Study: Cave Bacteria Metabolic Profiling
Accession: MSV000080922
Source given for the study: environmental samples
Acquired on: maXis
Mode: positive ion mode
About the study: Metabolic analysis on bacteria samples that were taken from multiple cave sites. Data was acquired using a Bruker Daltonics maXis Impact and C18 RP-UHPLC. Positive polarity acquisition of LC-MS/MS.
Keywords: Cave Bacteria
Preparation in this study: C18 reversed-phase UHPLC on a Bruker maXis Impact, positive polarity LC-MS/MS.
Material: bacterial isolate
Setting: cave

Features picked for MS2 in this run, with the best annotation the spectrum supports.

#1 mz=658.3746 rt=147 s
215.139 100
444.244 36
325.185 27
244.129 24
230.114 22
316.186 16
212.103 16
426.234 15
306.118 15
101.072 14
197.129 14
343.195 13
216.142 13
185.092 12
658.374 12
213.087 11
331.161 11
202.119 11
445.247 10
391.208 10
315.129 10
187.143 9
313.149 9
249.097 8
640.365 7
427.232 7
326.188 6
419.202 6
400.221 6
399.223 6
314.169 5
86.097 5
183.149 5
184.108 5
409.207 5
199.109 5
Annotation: C29H52N7O10+; most likely C29H51N7O10 as [M+H]+. No structure assigned. Estimated probability 0.91.
Peak formulas, by exact mass: 86.097: C5H12N+ | 101.072: C4H9N2O+ | 183.149: C10H19N2O+ | 184.108: C8H14N3O2+ | 185.092: C8H13N2O3+ | 197.129: C10H17N2O2+ | 199.109: C9H15N2O3+ | 202.119: C8H16N3O3+ | 212.103: C9H14N3O3+ | 215.139: C10H19N2O3+ | 640.365: C29H50N7O9+ loss of H2O | 658.374: C29H52N7O10+ precursor

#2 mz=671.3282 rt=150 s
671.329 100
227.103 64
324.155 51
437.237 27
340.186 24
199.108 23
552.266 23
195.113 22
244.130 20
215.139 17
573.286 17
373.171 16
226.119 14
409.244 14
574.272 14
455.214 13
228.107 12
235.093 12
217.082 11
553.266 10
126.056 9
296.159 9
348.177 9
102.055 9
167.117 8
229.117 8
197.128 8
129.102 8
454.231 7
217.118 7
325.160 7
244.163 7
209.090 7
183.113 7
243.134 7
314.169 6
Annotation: C29H47N6O12+; most likely C29H46N6O12 as [M+H]+. No structure assigned. Estimated probability 0.94.
Peak formulas, by exact mass: 102.055: C4H8NO2+ | 126.056: C6H8NO2+ | 129.102: C6H13N2O+ | 167.117: C9H15N2O+ | 183.113: C9H15N2O2+ | 195.113: C10H15N2O2+ | 197.128: C10H17N2O2+ | 199.108: C9H15N2O3+ | 215.139: C10H19N2O3+ | 226.119: C10H16N3O3+ | 244.130: C10H18N3O4+ | 244.163: C11H22N3O3+ | 552.266: C25H38N5O9+ loss of C4H9NO3 | 574.272: C24H40N5O11+ loss of C5H7NO | 671.329: C29H47N6O12+ precursor

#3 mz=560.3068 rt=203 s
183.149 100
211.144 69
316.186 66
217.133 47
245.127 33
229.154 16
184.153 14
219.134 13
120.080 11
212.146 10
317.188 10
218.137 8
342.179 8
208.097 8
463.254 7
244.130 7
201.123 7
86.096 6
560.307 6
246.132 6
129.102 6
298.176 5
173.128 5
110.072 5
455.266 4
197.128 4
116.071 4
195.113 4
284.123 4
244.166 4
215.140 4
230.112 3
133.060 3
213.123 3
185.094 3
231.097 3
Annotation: C28H42N5O7+; most likely C28H41N5O7 as [M+H]+. No structure assigned. Likely class: Polypeptides. Estimated probability 0.97.
Peak formulas, by exact mass: 86.096: C5H12N+ | 110.072: C5H8N3+ | 120.080: C8H10N+ | 129.102: C6H13N2O+ | 173.128: C8H17N2O2+ | 183.149: C10H19N2O+ | 197.128: C10H17N2O2+ | 201.123: C9H17N2O3+ | 208.097: C11H14NO3+ | 211.144: C11H19N2O2+ | 217.133: C13H17N2O+ | 219.134: C9H19N2O4+ | 229.154: C11H21N2O3+ | 244.130: C10H18N3O4+ | 455.266: C25H35N4O4+ loss of C3H7NO3 | 463.254: C23H35N4O6+ loss of C5H7NO | 560.307: C28H42N5O7+ precursor
Possible structures for C28H41N5O7 [M+H]+ (probability): CCC(C)C(NC(=O)C1CCCN1C(=O)C(Cc1ccccc1)NC(=O)C1CCCN1)C(=O)NC(CO)C(=O)O (in silico) 0.13 | something else 0.87

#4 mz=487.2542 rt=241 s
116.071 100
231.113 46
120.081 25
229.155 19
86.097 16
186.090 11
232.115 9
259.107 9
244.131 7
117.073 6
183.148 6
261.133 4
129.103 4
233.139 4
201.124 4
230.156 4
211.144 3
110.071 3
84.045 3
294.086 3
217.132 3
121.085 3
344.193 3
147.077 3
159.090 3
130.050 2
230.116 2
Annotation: Composition C25H35N4O6+; not identified further. Estimated probability 0.94.
Peak formulas, by exact mass: 86.097: C5H12N+ | 116.071: C5H10NO2+ | 120.081: C8H10N+ | 183.148: C10H19N2O+ | 186.090: C12H12NO+ | 229.155: C11H21N2O3+ | 231.113: C13H15N2O2+

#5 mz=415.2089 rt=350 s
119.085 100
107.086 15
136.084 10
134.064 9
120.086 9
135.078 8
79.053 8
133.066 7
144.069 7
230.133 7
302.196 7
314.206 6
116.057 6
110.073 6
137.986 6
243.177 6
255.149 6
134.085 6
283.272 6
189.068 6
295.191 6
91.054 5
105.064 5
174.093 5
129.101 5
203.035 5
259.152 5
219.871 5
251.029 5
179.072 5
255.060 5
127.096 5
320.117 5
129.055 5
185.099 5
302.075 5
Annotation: Composition C22H32NaO6+; not identified further. Estimated probability 0.94.
Peak formulas, by exact mass: 107.086: C8H11+ | 119.085: C9H11+ | 129.055: C6H9O3+ | 133.066: C9H9O+ | 135.078: C7H12NaO+ | 179.072: C10H11O3+ | 203.035: C11H7O4+ | 243.177: C17H23O+ loss of C5H9NaO5 | 255.060: C13H12NaO4+ loss of C9H20O2
